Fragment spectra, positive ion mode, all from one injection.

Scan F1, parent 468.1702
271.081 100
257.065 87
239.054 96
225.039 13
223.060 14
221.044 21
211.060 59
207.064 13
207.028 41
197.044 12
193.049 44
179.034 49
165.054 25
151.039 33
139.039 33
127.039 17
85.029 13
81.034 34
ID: The ion is C18H30NO13+. Confidence 1.00. Eluted at 126 s.
Assigned peaks: m/z 81.034 C5H5O+ | m/z 85.029 C4H5O2+ | m/z 127.039 C6H7O3+ | m/z 139.039 C7H7O3+ | m/z 151.039 C8H7O3+ | m/z 165.054 C9H9O3+ | m/z 179.034 C9H7O4+ | m/z 193.049 C10H9O4+ | m/z 197.044 C9H9O5+ | m/z 207.028 C10H7O5+ | m/z 207.064 C11H11O4+ | m/z 211.060 C10H11O5+ | m/z 221.044 C11H9O5+ | m/z 223.060 C11H11O5+ | m/z 225.039 C10H9O6+ | m/z 239.054 C11H11O6+ | m/z 257.065 C11H13O7+ | m/z 271.081 C12H15O7+

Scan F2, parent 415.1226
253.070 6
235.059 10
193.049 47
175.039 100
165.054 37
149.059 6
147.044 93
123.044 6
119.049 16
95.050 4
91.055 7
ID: C18H24O12, seen as [M+H-H2O]+. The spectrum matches Asperulosidic acid, CC(=O)OCC1=CC(O)C2C(C(=O)O)=COC(OC3OC(CO)C(O)C(O)C3O)C12 (MSI level 2). Stereochemistry is not determined. (Prenol lipids). Eluted at 125 s.
Assigned peaks: m/z 91.055 C7H7+ | m/z 95.050 C6H7O+ | m/z 119.049 C8H7O+ | m/z 123.044 C7H7O2+ | m/z 147.044 C9H7O2+ | m/z 149.059 C9H9O2+ | m/z 165.054 C9H9O3+ | m/z 175.039 C10H7O3+ | m/z 193.049 C10H9O4+ | m/z 235.059 C12H11O5+ | m/z 253.070 C12H13O6+

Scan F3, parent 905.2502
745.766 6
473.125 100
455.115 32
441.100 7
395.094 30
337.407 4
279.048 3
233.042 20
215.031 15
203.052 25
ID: No confident match or formula. Eluted at 118 s.

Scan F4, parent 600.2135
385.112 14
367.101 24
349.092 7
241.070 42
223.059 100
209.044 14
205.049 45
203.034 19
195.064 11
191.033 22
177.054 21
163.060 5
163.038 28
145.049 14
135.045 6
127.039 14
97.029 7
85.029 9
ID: Ion C23H38NO17+, likely [M+NH4]+ of C23H34O17; structure open. Confidence 0.99. Eluted at 116 s.
Assigned peaks: m/z 85.029 C4H5O2+ | m/z 97.029 C5H5O2+ | m/z 127.039 C6H7O3+ | m/z 135.045 C8H7O2+ | m/z 145.049 C6H9O4+ | m/z 163.038 C9H7O3+ | m/z 163.060 C6H11O5+ | m/z 177.054 C10H9O3+ | m/z 191.033 C10H7O4+ | m/z 195.064 C10H11O4+ | m/z 203.034 C11H7O4+ | m/z 205.049 C11H9O4+ | m/z 209.044 C10H9O5+ | m/z 223.059 C11H11O5+ | m/z 241.070 C11H13O6+

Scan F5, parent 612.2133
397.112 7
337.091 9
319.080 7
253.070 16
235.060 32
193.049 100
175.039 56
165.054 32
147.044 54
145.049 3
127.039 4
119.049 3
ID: Ion C24H38NO17+, likely [M+NH4]+ of C24H34O17; structure open. Likely class: Prenol lipids. Confidence 0.95. Eluted at 116 s.
Assigned peaks: m/z 147.044 C9H7O2+ | m/z 165.054 C9H9O3+ | m/z 175.039 C10H7O3+ | m/z 193.049 C10H9O4+ | m/z 235.060 C12H11O5+ | m/z 253.070 C12H13O6+ | m/z 319.080 C16H15O7+

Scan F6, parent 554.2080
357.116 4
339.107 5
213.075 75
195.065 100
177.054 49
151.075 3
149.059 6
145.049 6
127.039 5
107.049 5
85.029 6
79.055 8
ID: Ion C22H36NO15+, likely [M+NH4]+ of C22H32O15; structure open. Confidence 1.00. Eluted at 116 s.
Assigned peaks: m/z 79.055 C6H7+ | m/z 85.029 C4H5O2+ | m/z 107.049 C7H7O+ | m/z 127.039 C6H7O3+ | m/z 145.049 C6H9O4+ | m/z 149.059 C9H9O2+ | m/z 177.054 C10H9O3+ | m/z 195.065 C10H11O4+ | m/z 213.075 C10H13O5+

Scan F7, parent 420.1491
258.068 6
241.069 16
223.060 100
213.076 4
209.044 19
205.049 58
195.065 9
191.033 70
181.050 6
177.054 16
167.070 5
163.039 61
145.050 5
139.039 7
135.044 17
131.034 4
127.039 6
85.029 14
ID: Ion C17H26NO11+, likely [M+NH4]+ of C17H22O11; structure open. Confidence 0.99. Eluted at 122 s.
Structure candidates for C17H22O11 [M+NH4]+, most likely first: COC(=O)C1=COC(OC2OC(CO)C(O)C(O)C2O)C2C1C=CC2(O)C=O 24% | 10-methylixoside, COC(=O)C1=CCC2C(C(=O)O)=COC(OC3OC(CO)C(O)C(O)C3O)C12 10% | COC(=O)C1=COC(OC2OC(CO)C(O)C(O)C2O)C2C(C(=O)O)=CCC12 3% | COC(=O)C1=COC(OC2OC(CO)C(O)C(O)C2O)C2C(C)=CC(=O)C12O (in silico) 3% | not listed 60%
Assigned peaks: m/z 85.029 C4H5O2+ | m/z 127.039 C6H7O3+ | m/z 131.034 C5H7O4+ | m/z 135.044 C8H7O2+ | m/z 139.039 C7H7O3+ | m/z 145.050 C6H9O4+ | m/z 163.039 C9H7O3+ | m/z 167.070 C9H11O3+ | m/z 177.054 C10H9O3+ | m/z 181.050 C9H9O4+ | m/z 191.033 C10H7O4+ | m/z 195.065 C10H11O4+ | m/z 205.049 C11H9O4+ | m/z 209.044 C10H9O5+ | m/z 213.076 C10H13O5+ | m/z 223.060 C11H11O5+ | m/z 241.069 C11H13O6+

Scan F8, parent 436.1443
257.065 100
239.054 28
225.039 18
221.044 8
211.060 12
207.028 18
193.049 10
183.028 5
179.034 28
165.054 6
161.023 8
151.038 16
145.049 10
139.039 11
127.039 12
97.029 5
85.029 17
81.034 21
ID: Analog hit: a known compound | COC(=O)C1=COC(OC2OC(CO)C(O)C(O)C2O)C2C(C)CC(=O)C12O | [M+NH4]+ | delta +13.9793 | +O -H2. Ion C17H26NO12+, neutral C17H22O12. The formula is firmer than the structure. Eluted at 118 s.
Assigned peaks: m/z 81.034 C5H5O+ | m/z 85.029 C4H5O2+ | m/z 97.029 C5H5O2+ | m/z 127.039 C6H7O3+ | m/z 145.049 C6H9O4+ | m/z 151.038 C8H7O3+ | m/z 161.023 C9H5O3+ | m/z 165.054 C9H9O3+ | m/z 179.034 C9H7O4+ | m/z 193.049 C10H9O4+ | m/z 207.028 C10H7O5+ | m/z 211.060 C10H11O5+ | m/z 221.044 C11H9O5+ | m/z 225.039 C10H9O6+ | m/z 239.054 C11H11O6+ | m/z 257.065 C11H13O7+

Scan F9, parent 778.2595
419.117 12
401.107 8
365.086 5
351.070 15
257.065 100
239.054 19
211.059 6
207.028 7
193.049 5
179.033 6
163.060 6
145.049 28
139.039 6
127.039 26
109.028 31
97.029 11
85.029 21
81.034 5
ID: Ion C29H48NO23+, likely [M+NH4]+ of C29H44O23; structure open. Confidence 0.97. Eluted at 114 s.
Assigned peaks: m/z 81.034 C5H5O+ | m/z 85.029 C4H5O2+ | m/z 97.029 C5H5O2+ | m/z 109.028 C6H5O2+ | m/z 127.039 C6H7O3+ | m/z 139.039 C7H7O3+ | m/z 145.049 C6H9O4+ | m/z 163.060 C6H11O5+ | m/z 179.033 C9H7O4+ | m/z 193.049 C10H9O4+ | m/z 207.028 C10H7O5+ | m/z 211.059 C10H11O5+ | m/z 239.054 C11H11O6+ | m/z 257.065 C11H13O7+ | m/z 351.070 C16H15O9+ | m/z 365.086 C17H17O9+ | m/z 401.107 C17H21O11+ | m/z 419.117 C17H23O12+

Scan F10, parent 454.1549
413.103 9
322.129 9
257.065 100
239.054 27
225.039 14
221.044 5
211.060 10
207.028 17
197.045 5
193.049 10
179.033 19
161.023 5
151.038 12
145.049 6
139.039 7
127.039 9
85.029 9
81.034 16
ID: Ion C17H28NO13+, likely [M+NH4]+ of C17H24O13; structure open. Confidence 0.98. Eluted at 137 s.
Structure candidates for C17H24O13 [M+NH4]+, most likely first: COC(=O)C1=COC(OC2OC(CO)C(O)C(O)C2O)C2C1C1OC1C2(O)C(O)O 30% | not listed 70%
Assigned peaks: m/z 81.034 C5H5O+ | m/z 85.029 C4H5O2+ | m/z 127.039 C6H7O3+ | m/z 139.039 C7H7O3+ | m/z 145.049 C6H9O4+ | m/z 151.038 C8H7O3+ | m/z 161.023 C9H5O3+ | m/z 179.033 C9H7O4+ | m/z 193.049 C10H9O4+ | m/z 197.045 C9H9O5+ | m/z 207.028 C10H7O5+ | m/z 211.060 C10H11O5+ | m/z 221.044 C11H9O5+ | m/z 225.039 C10H9O6+ | m/z 239.054 C11H11O6+ | m/z 257.065 C11H13O7+ | m/z 322.129 C16H20NO6+

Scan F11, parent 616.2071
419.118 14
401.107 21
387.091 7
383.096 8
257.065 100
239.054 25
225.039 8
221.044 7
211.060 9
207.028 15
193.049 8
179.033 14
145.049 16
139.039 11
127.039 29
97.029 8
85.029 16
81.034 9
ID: Ion C23H38NO18+, likely [M+NH4]+ of C23H34O18; structure open. Confidence 0.99. Eluted at 115 s.
Assigned peaks: m/z 81.034 C5H5O+ | m/z 85.029 C4H5O2+ | m/z 97.029 C5H5O2+ | m/z 127.039 C6H7O3+ | m/z 139.039 C7H7O3+ | m/z 145.049 C6H9O4+ | m/z 179.033 C9H7O4+ | m/z 193.049 C10H9O4+ | m/z 207.028 C10H7O5+ | m/z 211.060 C10H11O5+ | m/z 221.044 C11H9O5+ | m/z 225.039 C10H9O6+ | m/z 239.054 C11H11O6+ | m/z 257.065 C11H13O7+ | m/z 419.118 C17H23O12+

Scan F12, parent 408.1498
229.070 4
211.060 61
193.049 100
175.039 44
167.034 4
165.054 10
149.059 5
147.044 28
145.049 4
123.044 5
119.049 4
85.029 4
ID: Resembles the [M+NH4]+ spectrum of Theviridoside (COC(=O)C1=COC(OC2OC(CO)C(O)C(O)C2O)C2C(CO)=CCC12O, m/z 422.1657); the precursor differs by -CH2. Ion C16H26NO11+, neutral C16H22O11. The link is tentative. Eluted at 137 s.
Assigned peaks: m/z 119.049 C8H7O+ | m/z 147.044 C9H7O2+ | m/z 165.054 C9H9O3+ | m/z 175.039 C10H7O3+ | m/z 193.049 C10H9O4+ | m/z 211.060 C10H11O5+

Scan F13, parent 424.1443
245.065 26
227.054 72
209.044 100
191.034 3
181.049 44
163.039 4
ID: The ion is C16H26NO12+. Likely class: Prenol lipids. Confidence 0.99. Eluted at 137 s.
Assigned peaks: m/z 163.039 C9H7O3+ | m/z 181.049 C9H9O4+ | m/z 209.044 C10H9O5+ | m/z 227.054 C10H11O6+ | m/z 245.065 C10H13O7+

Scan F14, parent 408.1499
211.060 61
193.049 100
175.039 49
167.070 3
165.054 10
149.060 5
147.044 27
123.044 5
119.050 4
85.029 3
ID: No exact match. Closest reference: Theviridoside, COC(=O)C1=COC(OC2OC(CO)C(O)C(O)C2O)C2C(CO)=CCC12O ([M+NH4]+ 422.1657), shifted by -14.0157 (-CH2). Formula C16H22O11, [M+NH4]+. The formula is firmer than the structure. Eluted at 116 s.
Assigned peaks: m/z 119.050 C8H7O+ | m/z 147.044 C9H7O2+ | m/z 165.054 C9H9O3+ | m/z 175.039 C10H7O3+ | m/z 193.049 C10H9O4+ | m/z 211.060 C10H11O5+

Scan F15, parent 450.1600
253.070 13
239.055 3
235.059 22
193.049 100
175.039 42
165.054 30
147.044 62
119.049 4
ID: Level 2: Asperulosidic acid | C18H24O12 | [M+NH4]+ | CC(=O)OCC1=CC(O)C2C(C(=O)O)=COC(OC3OC(CO)C(O)C(O)C3O)C12 Stereochemistry is not determined. Class: Lipids and lipid-like molecules > Prenol lipids. Eluted at 121 s.
Assigned peaks: m/z 147.044 C9H7O2+ | m/z 165.054 C9H9O3+ | m/z 175.039 C10H7O3+ | m/z 193.049 C10H9O4+ | m/z 235.059 C12H11O5+ | m/z 253.070 C12H13O6+

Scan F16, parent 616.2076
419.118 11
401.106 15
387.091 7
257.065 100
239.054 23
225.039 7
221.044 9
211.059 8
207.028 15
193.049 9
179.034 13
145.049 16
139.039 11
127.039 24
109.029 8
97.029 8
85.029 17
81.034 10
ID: Ion C23H38NO18+, likely [M+NH4]+ of C23H34O18; structure open. Confidence 0.99. Eluted at 137 s.
Assigned peaks: m/z 81.034 C5H5O+ | m/z 85.029 C4H5O2+ | m/z 97.029 C5H5O2+ | m/z 109.029 C6H5O2+ | m/z 127.039 C6H7O3+ | m/z 139.039 C7H7O3+ | m/z 145.049 C6H9O4+ | m/z 179.034 C9H7O4+ | m/z 193.049 C10H9O4+ | m/z 207.028 C10H7O5+ | m/z 211.059 C10H11O5+ | m/z 221.044 C11H9O5+ | m/z 225.039 C10H9O6+ | m/z 239.054 C11H11O6+ | m/z 257.065 C11H13O7+ | m/z 419.118 C17H23O12+

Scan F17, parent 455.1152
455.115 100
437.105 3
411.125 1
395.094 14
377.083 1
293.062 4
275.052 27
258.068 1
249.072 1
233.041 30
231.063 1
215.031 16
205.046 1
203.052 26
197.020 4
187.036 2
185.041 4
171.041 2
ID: The ion is C18H24NaO12+. Likely class: Prenol lipids. Confidence 0.98. Eluted at 120 s.
Assigned peaks: m/z 171.041 C9H8NaO2+ | m/z 185.041 C6H10NaO5+ | m/z 187.036 C9H8NaO3+ | m/z 197.020 C10H6NaO3+ | m/z 203.052 C6H12NaO6+ | m/z 215.031 C10H8NaO4+ | m/z 231.063 C11H12NaO4+ | m/z 233.041 C10H10NaO5+ | m/z 275.052 C12H12NaO6+ | m/z 293.062 C12H14NaO7+ | m/z 395.094 C16H20NaO10+ | m/z 437.105 C18H22NaO11+ | m/z 455.115 C18H24NaO12+ (precursor)

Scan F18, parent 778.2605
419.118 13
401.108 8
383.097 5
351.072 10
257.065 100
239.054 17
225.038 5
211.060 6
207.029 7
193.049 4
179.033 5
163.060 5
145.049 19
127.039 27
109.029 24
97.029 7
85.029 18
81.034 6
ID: Ion C29H48NO23+, likely [M+NH4]+ of C29H44O23; structure open. Likely class: Organooxygen compounds. Confidence 0.97. Eluted at 137 s.
Assigned peaks: m/z 81.034 C5H5O+ | m/z 85.029 C4H5O2+ | m/z 97.029 C5H5O2+ | m/z 109.029 C6H5O2+ | m/z 127.039 C6H7O3+ | m/z 145.049 C6H9O4+ | m/z 163.060 C6H11O5+ | m/z 179.033 C9H7O4+ | m/z 193.049 C10H9O4+ | m/z 207.029 C10H7O5+ | m/z 211.060 C10H11O5+ | m/z 225.038 C10H9O6+ | m/z 239.054 C11H11O6+ | m/z 257.065 C11H13O7+ | m/z 383.097 C17H19O10+ | m/z 401.108 C17H21O11+ | m/z 419.118 C17H23O12+

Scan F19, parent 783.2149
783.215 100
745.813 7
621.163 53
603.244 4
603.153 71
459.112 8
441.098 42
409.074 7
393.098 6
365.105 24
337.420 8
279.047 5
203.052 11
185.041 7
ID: Ion C29H44NaO23+, likely [M+Na]+ of C29H44O23; structure open. Likely class: Organooxygen compounds. Another ion of the same compound would help confirm this. Confidence 0.90. Eluted at 114 s.
Assigned peaks: m/z 185.041 C6H10NaO5+ | m/z 203.052 C6H12NaO6+ | m/z 279.047 C11H12NaO7+ | m/z 365.105 C12H22NaO11+ | m/z 393.098 C13H22NaO12+ | m/z 409.074 C16H18NaO11+ | m/z 441.098 C17H22NaO12+ | m/z 603.153 C23H32NaO17+ | m/z 621.163 C23H34NaO18+ | m/z 783.215 C29H44NaO23+ (precursor)

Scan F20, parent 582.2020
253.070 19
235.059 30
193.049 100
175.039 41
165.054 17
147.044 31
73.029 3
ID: Ion C23H36NO16+, likely [M+NH4]+ of C23H32O16; structure open. Likely class: Prenol lipids. Confidence 0.99. Eluted at 124 s.
Assigned peaks: m/z 147.044 C9H7O2+ | m/z 165.054 C9H9O3+ | m/z 175.039 C10H7O3+ | m/z 193.049 C10H9O4+ | m/z 235.059 C12H11O5+ | m/z 253.070 C12H13O6+

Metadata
Source: Pentas
Acquired on: Orbitrap Fusion
Study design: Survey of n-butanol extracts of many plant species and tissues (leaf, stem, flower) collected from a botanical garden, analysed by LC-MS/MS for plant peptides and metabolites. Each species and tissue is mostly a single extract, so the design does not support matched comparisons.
Material: stem
Setting: botanical garden, adult live plants
Dataset: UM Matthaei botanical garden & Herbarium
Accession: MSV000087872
